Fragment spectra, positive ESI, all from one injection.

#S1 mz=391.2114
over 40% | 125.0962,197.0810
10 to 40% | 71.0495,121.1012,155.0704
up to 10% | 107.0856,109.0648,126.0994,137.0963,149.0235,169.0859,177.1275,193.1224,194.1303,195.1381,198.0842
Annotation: Ion formula C22H31O6+; adduct and structure open. Estimated probability 1.00. RT 380 s.
Possible structures for C22H30O6 [M+H]+ (probability): COc1c(C)c(C(C)(O)C(O)C(C)=CC(C)=CC(C)=CC(C)=O)oc(=O)c1C (in silico), p=14% | other, p=86%
Annotated peaks: 71.0495 C4H7O+ | 121.1012 C9H13+ | 125.0962 C8H13O+ | 137.0963 C9H13O+ | 149.0235 C8H5O3+ | 155.0704 C8H11O3+ | 177.1275 C12H17O+ | 195.1381 C12H19O2+ | 197.0810 C10H13O4+

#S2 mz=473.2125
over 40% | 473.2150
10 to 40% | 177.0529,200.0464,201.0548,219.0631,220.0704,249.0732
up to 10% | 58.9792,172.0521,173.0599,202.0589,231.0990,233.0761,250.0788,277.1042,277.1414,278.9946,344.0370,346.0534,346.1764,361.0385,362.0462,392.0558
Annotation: Not annotated. RT 372 s.

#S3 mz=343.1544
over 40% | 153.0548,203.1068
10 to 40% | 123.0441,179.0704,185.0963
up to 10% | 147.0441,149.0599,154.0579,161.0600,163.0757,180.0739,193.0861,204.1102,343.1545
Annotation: Ion formula C20H23O5+; adduct and structure open. Estimated probability 1.00. RT 377 s.
Annotated peaks: 123.0441 C7H7O2+ | 147.0441 C9H7O2+ | 153.0548 C8H9O3+ | 161.0600 C10H9O2+ | 179.0704 C10H11O3+ | 185.0963 C13H13O+ | 203.1068 C13H15O2+ | 343.1545 precursor

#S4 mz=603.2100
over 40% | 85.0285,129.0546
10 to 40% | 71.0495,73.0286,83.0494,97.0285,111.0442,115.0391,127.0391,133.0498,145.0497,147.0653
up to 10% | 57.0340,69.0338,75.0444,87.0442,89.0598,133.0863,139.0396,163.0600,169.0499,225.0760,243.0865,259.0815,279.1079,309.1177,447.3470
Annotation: Ion formula C23H39O18+; adduct and structure open. Likely class: Organooxygen compounds. Estimated probability 0.98. RT 366 s.
Annotated peaks: 57.0340 C3H5O+ | 69.0338 C4H5O+ | 71.0495 C4H7O+ | 73.0286 C3H5O2+ | 75.0444 C3H7O2+ | 83.0494 C5H7O+ | 85.0285 C4H5O2+ | 87.0442 C4H7O2+ | 89.0598 C4H9O2+ | 97.0285 C5H5O2+ | 111.0442 C6H7O2+ | 115.0391 C5H7O3+ | 127.0391 C6H7O3+ | 129.0546 C6H9O3+ | 133.0498 C5H9O4+ | 133.0863 C6H13O3+ | 145.0497 C6H9O4+ | 147.0653 C6H11O4+ | 163.0600 C6H11O5+ | 169.0499 C8H9O4+ | 225.0760 C11H13O5+ | 243.0865 C11H15O6+ | 279.1079 C11H19O8+

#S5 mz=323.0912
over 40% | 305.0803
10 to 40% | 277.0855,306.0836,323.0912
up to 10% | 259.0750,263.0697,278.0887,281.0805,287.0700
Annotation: [M+H]+, C19H14O5, CC1(O)CC(=O)c2c(ccc3c2C(=O)c2cccc(O)c2C3=O)C1, Tetrangomycin [level 2]. Compound class: Angucyclines. RT 374 s.
Annotated peaks: 259.0750 C18H11O2+ loss of CH2O2 + H2O | 263.0697 C17H11O3+ loss of C2H4O2 | 277.0855 C18H13O3+ loss of CH2O2 | 281.0805 C17H13O4+ loss of C2H2O | 287.0700 C19H11O3+ loss of 2 H2O | 305.0803 C19H13O4+ loss of H2O | 323.0912 precursor

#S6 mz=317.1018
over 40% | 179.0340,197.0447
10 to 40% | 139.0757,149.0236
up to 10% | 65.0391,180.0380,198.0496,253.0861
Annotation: C17H17O6+; most likely C17H16O6 as [M+H]+. No structure assigned. Estimated probability 0.99. RT 378 s.
Annotated peaks: 139.0757 C8H11O2+ | 149.0236 C8H5O3+ | 179.0340 C9H7O4+ | 197.0447 C9H9O5+ | 253.0861 C16H13O3+ loss of CH2O2 + H2O

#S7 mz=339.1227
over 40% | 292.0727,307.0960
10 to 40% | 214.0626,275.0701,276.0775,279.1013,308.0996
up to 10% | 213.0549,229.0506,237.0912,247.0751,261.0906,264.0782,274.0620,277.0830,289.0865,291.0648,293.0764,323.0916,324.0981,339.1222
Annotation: Formula C20H18O5, ion [M+H]+. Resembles Terphenyllin (Oc1ccc(-c2c(OC)cc(-c3ccc(O)cc3)c(OC)c2O)cc1) but not peak for peak; possibly an isomer. Compound class: Benzenoids > Benzene and substituted derivatives. RT 378 s.
Annotated peaks: 213.0549 C13H9O3+ | 214.0626 C13H10O3+• | 247.0751 C17H11O2+ loss of C3H8O3 | 261.0906 C18H13O2+ loss of C2H6O3 | 275.0701 C18H11O3+ loss of C2H8O2 | 276.0775 C18H12O3+• | 279.1013 C18H15O3+ loss of C2H4O2 | 289.0865 C19H13O3+ loss of CH6O2 | 291.0648 C18H11O4+ loss of C2H8O | 292.0727 C18H12O4+• | 307.0960 C19H15O4+ loss of CH4O | 339.1222 precursor

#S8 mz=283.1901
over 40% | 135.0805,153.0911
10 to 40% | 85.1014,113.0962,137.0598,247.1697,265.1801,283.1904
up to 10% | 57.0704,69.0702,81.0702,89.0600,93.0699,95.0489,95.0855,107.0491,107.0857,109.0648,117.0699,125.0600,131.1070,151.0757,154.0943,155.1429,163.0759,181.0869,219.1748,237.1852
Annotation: Level 2: 8-hydroxy-2-[(1S)-1-hydroxyheptyl]-2,3,4,6,7,8-hexahydrochromen-5-one | C16H26O4 | [M+H]+ | CCCCCCC(O)C1CCC2=C(O1)C(O)CCC2=O. (Benzopyrans). RT 362 s.
Annotated peaks: 57.0704 C4H9+ from *CCCC | 69.0702 C5H9+ | 81.0702 C6H9+ | 85.1014 C6H13+ from *CCCCCC | 93.0699 C7H9+ | 95.0489 C6H7O+ | 95.0855 C7H11+ | 107.0491 C7H7O+ | 107.0857 C8H11+ | 109.0648 C7H9O+ | 113.0962 C7H13O+ | 117.0699 C9H9+ | 125.0600 C7H9O2+ | 131.1070 C7H15O2+ | 135.0805 C9H11O+ | 137.0598 C8H9O2+ | 153.0911 C9H13O2+ | 155.1429 C10H19O+ | 219.1748 C15H23O+ loss of CH2O2 + H2O | 237.1852 C15H25O2+ loss of CH2O2 | 247.1697 C16H23O2+ loss of 2 H2O | 265.1801 C16H25O3+ loss of H2O | 283.1904 precursor

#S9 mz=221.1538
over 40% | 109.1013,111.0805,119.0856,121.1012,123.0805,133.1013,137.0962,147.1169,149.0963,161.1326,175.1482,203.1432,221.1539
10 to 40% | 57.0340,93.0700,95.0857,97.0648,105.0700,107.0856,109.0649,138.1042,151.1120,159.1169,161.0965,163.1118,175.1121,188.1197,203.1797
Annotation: Ion formula C14H21O2+; adduct and structure open. Estimated probability 1.00. RT 381 s.
Annotated peaks: 57.0340 C3H5O+ | 93.0700 C7H9+ | 95.0857 C7H11+ | 97.0648 C6H9O+ | 105.0700 C8H9+ | 107.0856 C8H11+ | 109.0649 C7H9O+ | 109.1013 C8H13+ | 111.0805 C7H11O+ | 119.0856 C9H11+ | 121.1012 C9H13+ | 123.0805 C8H11O+ loss of C6H10O | 133.1013 C10H13+ loss of C4H8O2 | 137.0962 C9H13O+ loss of C5H8O | 147.1169 C11H15+ loss of C3H6O2 | 149.0963 C10H13O+ loss of C4H8O | 151.1120 C10H15O+ loss of C4H6O | 159.1169 C12H15+ loss of C2H6O2 | 161.0965 C11H13O+ loss of C3H8O | 161.1326 C12H17+ loss of C2H4O2 | 163.1118 C11H15O+ loss of C3H6O | 175.1121 C12H15O+ loss of C2H6O | 175.1482 C13H19+ loss of CH2O2 | 188.1197 C13H16O+• | 203.1432 C14H19O+ loss of H2O | 221.1539 precursor

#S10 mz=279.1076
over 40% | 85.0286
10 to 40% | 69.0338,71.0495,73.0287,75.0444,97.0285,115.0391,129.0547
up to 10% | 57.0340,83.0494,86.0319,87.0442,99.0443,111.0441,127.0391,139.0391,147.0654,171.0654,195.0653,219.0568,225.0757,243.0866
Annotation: Ion formula C11H19O8+; adduct and structure open. Likely class: Organooxygen compounds. Estimated probability 0.99. RT 365 s.
Annotated peaks: 57.0340 C3H5O+ | 69.0338 C4H5O+ | 71.0495 C4H7O+ | 73.0287 C3H5O2+ | 75.0444 C3H7O2+ | 83.0494 C5H7O+ | 85.0286 C4H5O2+ | 97.0285 C5H5O2+ | 111.0441 C6H7O2+ | 115.0391 C5H7O3+ | 129.0547 C6H9O3+ | 139.0391 C7H7O3+ | 147.0654 C6H11O4+ | 225.0757 C11H13O5+ loss of 3 H2O

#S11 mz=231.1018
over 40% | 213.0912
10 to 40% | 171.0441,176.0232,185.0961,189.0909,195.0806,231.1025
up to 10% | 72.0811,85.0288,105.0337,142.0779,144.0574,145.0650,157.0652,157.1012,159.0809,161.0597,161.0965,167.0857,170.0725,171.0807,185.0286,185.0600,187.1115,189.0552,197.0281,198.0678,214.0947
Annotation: Ion formula C14H15O3+; adduct and structure open. Estimated probability 1.00. RT 364 s.
Annotated peaks: 85.0288 C4H5O2+ | 105.0337 C7H5O+ | 145.0650 C10H9O+ loss of C4H6O2 | 157.0652 C11H9O+ loss of C3H6O2 | 157.1012 C12H13+ loss of C2H2O3 | 159.0809 C11H11O+ loss of C3H4O2 | 167.0857 C13H11+ loss of CH2O2 + H2O | 171.0441 C11H7O2+ loss of C3H8O | 171.0807 C12H11O+ loss of C2H4O2 | 185.0961 C13H13O+ loss of CH2O2 | 189.0909 C12H13O2+ loss of C2H2O | 195.0806 C14H11O+ loss of 2 H2O | 213.0912 C14H13O2+ loss of H2O | 231.1025 precursor

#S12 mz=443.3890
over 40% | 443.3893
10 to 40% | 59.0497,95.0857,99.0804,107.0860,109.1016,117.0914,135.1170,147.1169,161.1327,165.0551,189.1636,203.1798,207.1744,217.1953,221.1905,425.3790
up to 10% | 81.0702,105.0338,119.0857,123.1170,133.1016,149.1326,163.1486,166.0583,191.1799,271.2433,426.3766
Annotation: Ion formula C30H51O2+; adduct and structure open. Likely class: Prenol lipids. Estimated probability 1.00. RT 368 s.
Annotated peaks: 59.0497 C3H7O+ | 81.0702 C6H9+ | 95.0857 C7H11+ | 99.0804 C6H11O+ | 105.0338 C7H5O+ | 107.0860 C8H11+ | 109.1016 C8H13+ | 117.0914 C6H13O2+ | 119.0857 C9H11+ | 123.1170 C9H15+ | 133.1016 C10H13+ | 135.1170 C10H15+ | 147.1169 C11H15+ | 149.1326 C11H17+ | 161.1327 C12H17+ | 163.1486 C12H19+ | 189.1636 C14H21+ | 191.1799 C14H23+ | 203.1798 C15H23+ | 207.1744 C14H23O+ | 217.1953 C16H25+ | 221.1905 C15H25O+ | 271.2433 C20H31+ | 425.3790 C30H49O+ loss of H2O | 443.3893 precursor

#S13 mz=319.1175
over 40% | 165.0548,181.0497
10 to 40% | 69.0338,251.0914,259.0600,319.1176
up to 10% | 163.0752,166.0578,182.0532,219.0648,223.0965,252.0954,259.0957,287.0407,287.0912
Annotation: [M+H]+, C17H18O6, COC1=CC(=O)CC(C)C12Oc1cc(OC)cc(OC)c1C2=O, Dechlorogriseofulvin [level 2] Regioisomers cannot be ruled out by MS2. Belongs to Benzofurans. RT 362 s.
Annotated peaks: 69.0338 C4H5O+ | 163.0752 C10H11O2+ | 165.0548 C9H9O3+ | 181.0497 C9H9O4+ | 219.0648 C12H11O4+ | 223.0965 C12H15O4+ loss of C5H4O2 | 251.0914 C13H15O5+ loss of C4H4O | 259.0957 C15H15O4+ loss of C2H4O2 | 287.0912 C16H15O5+ loss of CH4O | 319.1176 precursor

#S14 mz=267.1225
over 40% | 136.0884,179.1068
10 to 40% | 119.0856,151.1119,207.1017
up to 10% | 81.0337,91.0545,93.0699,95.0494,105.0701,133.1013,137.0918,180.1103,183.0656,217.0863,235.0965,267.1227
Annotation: Ion formula C14H19O5+; adduct and structure open. Estimated probability 0.98. RT 386 s.
Annotated peaks: 93.0699 C7H9+ | 95.0494 C6H7O+ | 119.0856 C9H11+ | 133.1013 C10H13+ | 136.0884 C9H12O+• | 151.1119 C10H15O+ | 179.1068 C11H15O2+ loss of C3H4O3 | 207.1017 C12H15O3+ loss of C2H4O2 | 235.0965 C13H15O4+ loss of CH4O | 267.1227 precursor

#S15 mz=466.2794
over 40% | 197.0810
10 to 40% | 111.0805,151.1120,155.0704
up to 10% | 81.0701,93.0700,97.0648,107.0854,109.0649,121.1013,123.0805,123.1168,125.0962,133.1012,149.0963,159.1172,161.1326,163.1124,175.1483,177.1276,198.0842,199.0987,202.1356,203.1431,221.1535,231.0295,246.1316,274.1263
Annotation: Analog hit: Verrucosidinol | COc1c(C)c(C(C)(O)C(O)C(C)=CC(C)=CC2(C)OC(C)C3(C)OC23)oc(=O)c1C | [M+NH4]+ | delta +14.0157 | +CH2. (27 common, 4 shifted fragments) So [M+NH4]+ of C25H36O7. Probably one more CH2 (methylated form or homolog); the site is not known. Treat the relationship as a lead only. RT 381 s.
Annotated peaks: 81.0701 C6H9+ | 93.0700 C7H9+ | 97.0648 C6H9O+ | 107.0854 C8H11+ | 109.0649 C7H9O+ | 111.0805 C7H11O+ | 121.1013 C9H13+ | 123.0805 C8H11O+ | 123.1168 C9H15+ | 125.0962 C8H13O+ | 133.1012 C10H13+ | 149.0963 C10H13O+ | 151.1120 C10H15O+ | 155.0704 C8H11O3+ | 159.1172 C12H15+ | 161.1326 C12H17+ | 163.1124 C11H15O+ | 175.1483 C13H19+ | 177.1276 C12H17O+ | 197.0810 C10H13O4+ | 203.1431 C14H19O+ | 221.1535 C14H21O2+

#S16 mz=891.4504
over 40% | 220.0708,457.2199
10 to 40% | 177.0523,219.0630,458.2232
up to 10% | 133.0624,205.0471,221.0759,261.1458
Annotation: Ion formula C48H68NaO14+; adduct and structure open. Estimated probability 1.00. RT 380 s.
Annotated peaks: 177.0523 C8H10NaO3+ | 219.0630 C10H12NaO4+ | 220.0708 C10H13NaO4+• | 457.2199 C24H34NaO7+

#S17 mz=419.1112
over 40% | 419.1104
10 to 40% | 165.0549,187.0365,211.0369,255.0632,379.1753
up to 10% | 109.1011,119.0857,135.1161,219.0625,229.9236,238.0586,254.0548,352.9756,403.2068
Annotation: Tentative: [7-methyl-6,8-dioxo-3-[(E)-prop-1-enyl]isochromen-7-yl] 4-hydroxy-2-methoxy-6-methylbenzoate (C22H20O7, [M+Na]+), CC=CC1=CC2=CC(=O)C(C)(OC(=O)c3c(C)cc(O)cc3OC)C(=O)C2=CO1, or a close isomer. (Organoheterocyclic compounds / Azaphilones). RT 370 s.
Annotated peaks: 165.0549 C9H9O3+ | 187.0365 C9H8NaO3+ | 211.0369 C11H8NaO3+ | 255.0632 C13H12NaO4+ | 419.1104 precursor

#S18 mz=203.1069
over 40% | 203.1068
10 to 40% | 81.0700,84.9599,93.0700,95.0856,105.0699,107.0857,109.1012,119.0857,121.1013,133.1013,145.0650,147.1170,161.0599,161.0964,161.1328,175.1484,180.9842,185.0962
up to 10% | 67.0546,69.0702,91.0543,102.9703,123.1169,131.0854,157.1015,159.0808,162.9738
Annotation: Ion formula C13H15O2+; adduct and structure open. Estimated probability 0.99. RT 383 s.
Possible structures for C13H14O2 [M+H]+ (probability): CC(=O)c1ccc2c(c1)C=CC(C)(C)O2, p=8% | 1-(3-methyl-2,3-dihydrochromen-4-ylidene)propan-2-one, CC(=O)C=C1c2ccccc2OCC1C, p=4% | other, p=88%
Annotated peaks: 67.0546 C5H7+ | 69.0702 C5H9+ | 81.0700 C6H9+ | 91.0543 C7H7+ | 93.0700 C7H9+ | 95.0856 C7H11+ | 105.0699 C8H9+ loss of C5H6O2 | 107.0857 C8H11+ loss of C5H4O2 | 119.0857 C9H11+ loss of C4H4O2 | 121.1013 C9H13+ loss of C4H2O2 | 131.0854 C10H11+ loss of C3H4O2 | 133.1013 C10H13+ loss of C3H2O2 | 145.0650 C10H9O+ loss of C3H6O | 147.1170 C11H15+ loss of C2O2 | 157.1015 C12H13+ loss of CH2O2 | 159.0808 C11H11O+ loss of C2H4O | 161.0599 C10H9O2+ loss of C3H6 | 161.0964 C11H13O+ loss of C2H2O | 185.0962 C13H13O+ loss of H2O | 203.1068 precursor

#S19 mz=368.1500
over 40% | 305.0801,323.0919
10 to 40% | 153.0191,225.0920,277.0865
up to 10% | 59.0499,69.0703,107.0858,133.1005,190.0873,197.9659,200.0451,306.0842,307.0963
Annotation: Ion formula probably C21H22NO5+. Estimated probability 0.70. RT 376 s.
Annotated peaks: 59.0499 C3H7O+ | 69.0703 C5H9+ | 107.0858 C8H11+ | 133.1005 C10H13+ | 153.0191 C7H5O4+ | 190.0873 C11H12NO2+ | 225.0920 C15H13O2+ | 277.0865 C18H13O3+ loss of C3H9NO2 | 305.0801 C19H13O4+ loss of C2H9NO | 307.0963 C19H15O4+ loss of C2H7NO | 323.0919 C19H15O5+ loss of C2H7N

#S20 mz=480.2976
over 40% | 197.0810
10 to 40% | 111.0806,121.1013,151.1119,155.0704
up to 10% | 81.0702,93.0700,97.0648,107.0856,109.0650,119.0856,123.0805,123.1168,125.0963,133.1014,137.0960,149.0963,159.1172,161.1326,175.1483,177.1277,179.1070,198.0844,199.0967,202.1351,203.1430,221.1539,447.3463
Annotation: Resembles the [M+NH4]+ spectrum of Verrucosidinol (COc1c(C)c(C(C)(O)C(O)C(C)=CC(C)=CC2(C)OC(C)C3(C)OC23)oc(=O)c1C, m/z 452.2643); the precursor differs by +C2H4. 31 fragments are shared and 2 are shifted. So [M+NH4]+ of C26H38O7. The scaffold is a hypothesis. RT 376 s.
Annotated peaks: 81.0702 C6H9+ | 93.0700 C7H9+ | 97.0648 C6H9O+ | 107.0856 C8H11+ | 109.0650 C7H9O+ | 111.0806 C7H11O+ | 119.0856 C9H11+ | 121.1013 C9H13+ | 123.0805 C8H11O+ | 123.1168 C9H15+ | 125.0963 C8H13O+ | 133.1014 C10H13+ | 137.0960 C9H13O+ | 149.0963 C10H13O+ | 151.1119 C10H15O+ | 155.0704 C8H11O3+ | 159.1172 C12H15+ | 161.1326 C12H17+ | 175.1483 C13H19+ | 177.1277 C12H17O+ | 179.1070 C11H15O2+ | 197.0810 C10H13O4+ | 199.0967 C10H15O4+ | 203.1430 C14H19O+ | 221.1539 C14H21O2+

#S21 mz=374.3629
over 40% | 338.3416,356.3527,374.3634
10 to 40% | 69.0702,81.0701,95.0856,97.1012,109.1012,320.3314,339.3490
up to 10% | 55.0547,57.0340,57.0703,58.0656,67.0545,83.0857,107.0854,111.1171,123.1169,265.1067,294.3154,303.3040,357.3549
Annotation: Ion formula C22H48NO3+; adduct and structure open. Estimated probability 1.00. RT 382 s.
Annotated peaks: 55.0547 C4H7+ | 69.0702 C5H9+ | 81.0701 C6H9+ | 83.0857 C6H11+ | 95.0856 C7H11+ | 97.1012 C7H13+ | 109.1012 C8H13+ | 320.3314 C22H42N+ loss of 3 H2O | 338.3416 C22H44NO+ loss of 2 H2O | 356.3527 C22H46NO2+ loss of H2O | 374.3634 precursor

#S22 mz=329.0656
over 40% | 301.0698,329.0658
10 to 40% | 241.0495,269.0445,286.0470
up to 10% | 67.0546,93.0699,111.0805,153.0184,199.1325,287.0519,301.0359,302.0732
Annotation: Ion formula C17H13O7+; adduct and structure open. Estimated probability 0.99. RT 364 s.
Annotated peaks: 67.0546 C5H7+ | 153.0184 C7H5O4+ | 241.0495 C14H9O4+ loss of C3H4O3 | 269.0445 C15H9O5+ loss of C2H4O2 | 286.0470 C15H10O6+• | 301.0359 C15H9O7+ loss of C2H4 | 301.0698 C16H13O6+ loss of CO | 329.0658 precursor

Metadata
Mass spectrometer: Q-Exactive plus
Sample metadata: method: MS1 resolution 17K, TOP4; material: NIH standard mixture; run type: standard; dose: concentration level 1
Data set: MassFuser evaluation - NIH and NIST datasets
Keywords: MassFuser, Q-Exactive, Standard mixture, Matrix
